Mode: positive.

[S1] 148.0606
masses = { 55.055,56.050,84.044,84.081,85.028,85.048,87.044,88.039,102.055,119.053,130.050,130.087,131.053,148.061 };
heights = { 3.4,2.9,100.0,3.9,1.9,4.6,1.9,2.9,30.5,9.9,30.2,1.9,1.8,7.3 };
[M+H]+, C5H9NO4, NC(CCC(=O)O)C(=O)O, glutamic acid [level 2]. Compound class: Organic acids and derivatives / Carboxylic acids and derivatives. Observed at 0.5 min.

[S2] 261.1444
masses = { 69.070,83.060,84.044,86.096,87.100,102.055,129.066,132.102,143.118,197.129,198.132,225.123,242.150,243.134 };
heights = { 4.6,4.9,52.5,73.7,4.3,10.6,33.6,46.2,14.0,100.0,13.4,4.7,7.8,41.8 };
Likely formula C11H20N2O5 ([M+H]+, ion C11H21N2O5+). Likely class: Carboxylic acids and derivatives. Observed at 0.6 min.
Candidates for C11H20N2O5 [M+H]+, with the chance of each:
- 43% glutamylisoleucine, CCC(C)C(NC(=O)C(N)CCC(=O)O)C(=O)O
- 3% Glu-Leu, CC(C)CC(NC(=O)C(N)CCC(=O)O)C(=O)O
- 3% gamma-Glu-Ile, CCC(C)C(NC(=O)CCC(N)C(=O)O)C(=O)O
- 51% other

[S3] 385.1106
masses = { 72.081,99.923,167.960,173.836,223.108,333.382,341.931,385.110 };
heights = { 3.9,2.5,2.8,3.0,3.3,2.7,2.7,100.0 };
Not annotated. Observed at 0.9 min.

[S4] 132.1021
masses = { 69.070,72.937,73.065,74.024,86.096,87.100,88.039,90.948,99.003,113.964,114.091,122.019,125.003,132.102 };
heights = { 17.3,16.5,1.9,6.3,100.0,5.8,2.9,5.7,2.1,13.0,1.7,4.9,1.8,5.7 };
Peaks explained: 86.096 C5H12N+, 74.024 C2H4NO2+, 69.070 C5H9+. Likely formula C6H13NO2 ([M+H]+, ion C6H14NO2+). Likely class: Carboxylic acids and derivatives. Observed at 0.8 min.
Candidates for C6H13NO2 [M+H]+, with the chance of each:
- 11% Leucine, CC(C)CC(N)C(=O)O
- 11% Isoleucine, CCC(C)C(N)C(=O)O
- 5% Norleucine, CCCCC(N)C(=O)O
- 73% other

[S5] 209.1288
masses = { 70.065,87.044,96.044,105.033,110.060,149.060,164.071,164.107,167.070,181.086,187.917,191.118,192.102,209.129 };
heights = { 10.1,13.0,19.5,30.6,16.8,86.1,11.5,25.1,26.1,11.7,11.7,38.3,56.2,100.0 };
Assigned ions: 192.102 C11H14NO2+, 191.118 C11H15N2O+, 149.060 C9H9O2+, 105.033 C7H5O+. Ion formula probably C11H17N2O2+. Observed at 0.9 min.

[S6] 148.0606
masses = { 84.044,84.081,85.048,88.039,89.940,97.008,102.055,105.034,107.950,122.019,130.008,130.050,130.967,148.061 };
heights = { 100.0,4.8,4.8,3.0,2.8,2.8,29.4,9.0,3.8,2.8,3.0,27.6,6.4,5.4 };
Level 2: glutamic acid | C5H9NO4 | [M+H]+ | NC(CCC(=O)O)C(=O)O. Class: Organic acids and derivatives / Carboxylic acids and derivatives. Observed at 0.8 min.

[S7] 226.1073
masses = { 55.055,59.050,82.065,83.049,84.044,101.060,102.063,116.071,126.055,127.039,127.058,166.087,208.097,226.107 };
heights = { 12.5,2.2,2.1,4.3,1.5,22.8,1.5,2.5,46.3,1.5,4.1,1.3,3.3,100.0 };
Assigned ions: 126.055 C6H8NO2+, 101.060 C5H9O2+, 55.055 C4H7+. Likely formula C11H15NO4 ([M+H]+, ion C11H16NO4+). Observed at 0.7 min.
Candidates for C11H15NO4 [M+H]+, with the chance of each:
- 17% 5-(3-hydroxy-2-methyl-4-oxo-1-pyridinyl)pentanoic acid, Cc1c(O)c(=O)ccn1CCCCC(=O)O
- 6% Cc1cc(O)cc(=O)n1CCCCC(=O)O (in silico)
- 77% other

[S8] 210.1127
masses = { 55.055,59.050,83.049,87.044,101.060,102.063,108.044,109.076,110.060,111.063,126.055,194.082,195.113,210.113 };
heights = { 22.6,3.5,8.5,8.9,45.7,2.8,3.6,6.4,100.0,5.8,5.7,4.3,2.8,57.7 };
Ion formula C11H16NO3+; adduct and structure open. Observed at 0.3 min.
Candidates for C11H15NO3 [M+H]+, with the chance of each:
- 6% 5-(4-methyl-2-oxo-1-pyridinyl)pentanoic acid, Cc1ccn(CCCCC(=O)O)c(=O)c1
- 4% 5-(3-methyl-2-oxo-1-pyridinyl)pentanoic acid, Cc1cccn(CCCCC(=O)O)c1=O
- 90% other

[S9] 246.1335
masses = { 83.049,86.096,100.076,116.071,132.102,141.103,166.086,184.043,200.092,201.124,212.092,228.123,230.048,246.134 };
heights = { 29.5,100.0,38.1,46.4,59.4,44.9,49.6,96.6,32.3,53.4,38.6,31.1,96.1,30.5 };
Fragment formulas: 212.092 C10H14NO4+, 166.086 C9H12NO2+, 132.102 C6H14NO2+, 116.071 C5H10NO2+, 100.076 C5H10NO+, 86.096 C5H12N+. Likely formula C11H19NO5 ([M+H]+, ion C11H20NO5+). Likely class: Carboxylic acids and derivatives. Observed at 0.6 min.

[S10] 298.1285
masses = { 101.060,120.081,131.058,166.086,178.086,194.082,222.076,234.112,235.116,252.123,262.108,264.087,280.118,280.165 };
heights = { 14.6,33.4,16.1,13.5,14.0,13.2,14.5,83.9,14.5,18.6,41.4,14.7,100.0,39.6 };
Likely formula C14H19NO6 ([M+H]+, ion C14H20NO6+). Observed at 0.7 min.
Candidates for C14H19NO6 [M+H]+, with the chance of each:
- 8% O=C(O)C(Cc1ccccc1)NCC1(O)OCC(O)C1O
- 6% O=C(O)C(Cc1ccccc1)NCC(=O)C(O)C(O)CO
- 86% other

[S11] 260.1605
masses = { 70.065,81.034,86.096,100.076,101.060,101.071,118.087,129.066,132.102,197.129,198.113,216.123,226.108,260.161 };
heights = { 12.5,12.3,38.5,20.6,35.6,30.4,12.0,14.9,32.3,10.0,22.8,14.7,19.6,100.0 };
Likely formula C11H21N3O4 ([M+H]+, ion C11H22N3O4+). Observed at 0.8 min.

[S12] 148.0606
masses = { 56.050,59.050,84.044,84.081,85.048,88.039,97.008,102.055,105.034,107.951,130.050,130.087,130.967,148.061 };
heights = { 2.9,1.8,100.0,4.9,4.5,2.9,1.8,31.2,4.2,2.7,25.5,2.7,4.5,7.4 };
glutamic acid, C5H9NO4, [M+H]+, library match (level 2). SMILES NC(CCC(=O)O)C(=O)O. Class: Carboxylic acids and derivatives. Observed at 0.6 min.
